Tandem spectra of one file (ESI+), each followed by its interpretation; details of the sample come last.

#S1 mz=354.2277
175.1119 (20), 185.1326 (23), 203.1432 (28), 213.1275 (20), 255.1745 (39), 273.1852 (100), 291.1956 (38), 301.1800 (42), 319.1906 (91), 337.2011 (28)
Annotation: Ion C19H32NO5+, likely [M+NH4]+ of C19H28O5; structure open. Estimated probability 0.99. Observed at 514 s.
Peaks: 175.1119 = C12H15O+ (loss of C7H17NO4); 185.1326 = C14H17+ (loss of C5H15NO5); 203.1432 = C14H19O+ (loss of C5H13NO4); 255.1745 = C18H23O+ (loss of CH9NO4); 273.1852 = C18H25O2+ (loss of CH7NO3); 291.1956 = C18H27O3+ (loss of CH5NO2); 301.1800 = C19H25O3+ (loss of 2 H2O + NH3); 319.1906 = C19H27O4+ (loss of H2O + NH3); 337.2011 = C19H29O5+ (loss of NH3)

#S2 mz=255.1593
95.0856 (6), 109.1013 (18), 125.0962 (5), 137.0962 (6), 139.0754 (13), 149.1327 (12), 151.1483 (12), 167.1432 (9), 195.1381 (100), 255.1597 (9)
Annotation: Ion formula C14H23O4+; adduct and structure open. Estimated probability 0.99. Observed at 517 s.
Peaks: 95.0856 = C7H11+ (loss of C7H12O4); 109.1013 = C8H13+ (loss of C6H10O4); 125.0962 = C8H13O+ (loss of C6H10O3); 137.0962 = C9H13O+ (loss of C5H10O3); 139.0754 = C8H11O2+ (loss of C6H12O2); 149.1327 = C11H17+ (loss of C3H6O4); 151.1483 = C11H19+ (loss of C3H4O4); 167.1432 = C11H19O+ (loss of C3H4O3); 195.1381 = C12H19O2+ (loss of C2H4O2); 255.1597 = C14H23O4+ (precursor)

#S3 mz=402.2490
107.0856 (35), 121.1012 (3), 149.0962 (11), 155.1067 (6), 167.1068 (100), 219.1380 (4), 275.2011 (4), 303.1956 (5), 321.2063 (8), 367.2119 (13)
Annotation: Ion formula C20H36NO7+; adduct and structure open. Estimated probability 0.95. Observed at 517 s.
Peaks: 107.0856 = C8H11+; 149.0962 = C10H13O+; 155.1067 = C9H15O2+; 167.1068 = C10H15O2+; 219.1380 = C14H19O2+ (loss of C6H17NO5); 303.1956 = C19H27O3+ (loss of CH9NO4); 321.2063 = C19H29O4+ (loss of CH7NO3); 367.2119 = C20H31O6+ (loss of H2O + NH3)

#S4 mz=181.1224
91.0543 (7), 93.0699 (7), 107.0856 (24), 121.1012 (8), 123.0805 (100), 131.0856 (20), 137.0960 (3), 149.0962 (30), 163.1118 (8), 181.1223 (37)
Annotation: Ion formula C11H17O2+; adduct and structure open. Estimated probability 1.00. Observed at 517 s.
Peaks: 91.0543 = C7H7+ (loss of C4H10O2); 93.0699 = C7H9+ (loss of C4H8O2); 107.0856 = C8H11+ (loss of C3H6O2); 121.1012 = C9H13+ (loss of C2H4O2); 123.0805 = C8H11O+ (loss of C3H6O); 131.0856 = C10H11+ (loss of CH6O2); 149.0962 = C10H13O+ (loss of CH4O); 163.1118 = C11H15O+ (loss of H2O); 181.1223 = C11H17O2+ (precursor)

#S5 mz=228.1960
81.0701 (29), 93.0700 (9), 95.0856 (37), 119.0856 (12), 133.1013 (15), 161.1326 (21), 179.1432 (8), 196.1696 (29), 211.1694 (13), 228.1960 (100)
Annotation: Ion C13H26NO2+, likely [M+H]+ of C13H25NO2; structure open. Estimated probability 0.89. Observed at 518 s.
Peaks: 81.0701 = C6H9+ (loss of C7H17NO2); 93.0700 = C7H9+ (loss of C6H17NO2); 95.0856 = C7H11+ (loss of C6H15NO2); 119.0856 = C9H11+ (loss of C4H15NO2); 161.1326 = C12H17+ (loss of CH9NO2); 179.1432 = C12H19O+ (loss of CH7NO); 196.1696 = C12H22NO+ (loss of CH4O); 211.1694 = C13H23O2+ (loss of NH3); 228.1960 = C13H26NO2+ (precursor)

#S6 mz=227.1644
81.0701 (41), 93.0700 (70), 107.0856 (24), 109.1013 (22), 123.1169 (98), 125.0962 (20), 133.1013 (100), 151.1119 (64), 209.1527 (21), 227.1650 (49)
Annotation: Ion C13H23O3+, likely [M+H]+ of C13H22O3; structure open. Estimated probability 0.84. Observed at 520 s.
Peaks: 81.0701 = C6H9+ (loss of C7H14O3); 93.0700 = C7H9+ (loss of C6H14O3); 107.0856 = C8H11+ (loss of C5H12O3); 109.1013 = C8H13+ (loss of C5H10O3); 123.1169 = C9H15+ (loss of C4H8O3); 125.0962 = C8H13O+ (loss of C5H10O2); 151.1119 = C10H15O+ (loss of C3H8O2); 227.1650 = C13H23O3+ (precursor)

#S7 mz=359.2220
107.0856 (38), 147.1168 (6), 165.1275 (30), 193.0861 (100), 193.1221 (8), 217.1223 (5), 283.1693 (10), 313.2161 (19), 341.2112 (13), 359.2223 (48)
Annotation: Ion formula C22H31O4+; adduct and structure open. Estimated probability 1.00. Observed at 521 s.
Peaks: 107.0856 = C8H11+; 147.1168 = C11H15+; 165.1275 = C11H17O+ (loss of C11H14O3); 193.0861 = C11H13O3+ (loss of C11H18O); 193.1221 = C12H17O2+ (loss of C10H14O2); 217.1223 = C14H17O2+ (loss of C8H14O2); 283.1693 = C19H23O2+ (loss of C3H8O2); 313.2161 = C21H29O2+ (loss of CH2O2); 341.2112 = C22H29O3+ (loss of H2O); 359.2223 = C22H31O4+ (precursor)

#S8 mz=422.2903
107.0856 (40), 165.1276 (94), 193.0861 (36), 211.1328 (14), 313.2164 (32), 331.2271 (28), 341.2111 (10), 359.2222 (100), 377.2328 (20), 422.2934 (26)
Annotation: Ion formula C24H40NO5+; adduct and structure open. Estimated probability 0.93. Observed at 522 s.
Peaks: 107.0856 = C8H11+; 165.1276 = C11H17O+; 193.0861 = C11H13O3+; 211.1328 = C12H19O3+; 313.2164 = C21H29O2+ (loss of C3H11NO3); 331.2271 = C21H31O3+ (loss of C3H9NO2); 341.2111 = C22H29O3+ (loss of C2H11NO2); 359.2222 = C22H31O4+ (loss of C2H9NO); 377.2328 = C22H33O5+ (loss of C2H7N); 422.2934 = C24H40NO5+ (precursor)

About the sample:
Source given for the study: environmental samples
Acquired on: Q Exactive
Preparation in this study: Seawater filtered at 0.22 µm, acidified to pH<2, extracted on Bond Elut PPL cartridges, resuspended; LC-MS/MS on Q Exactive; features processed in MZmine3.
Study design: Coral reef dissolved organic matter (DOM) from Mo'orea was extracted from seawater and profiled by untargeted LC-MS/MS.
Method: Q Exactive LC-MS/MS, PPL extract
Setting: coral reef, Mo'orea
Material: seawater DOM (PPL extract)
Title: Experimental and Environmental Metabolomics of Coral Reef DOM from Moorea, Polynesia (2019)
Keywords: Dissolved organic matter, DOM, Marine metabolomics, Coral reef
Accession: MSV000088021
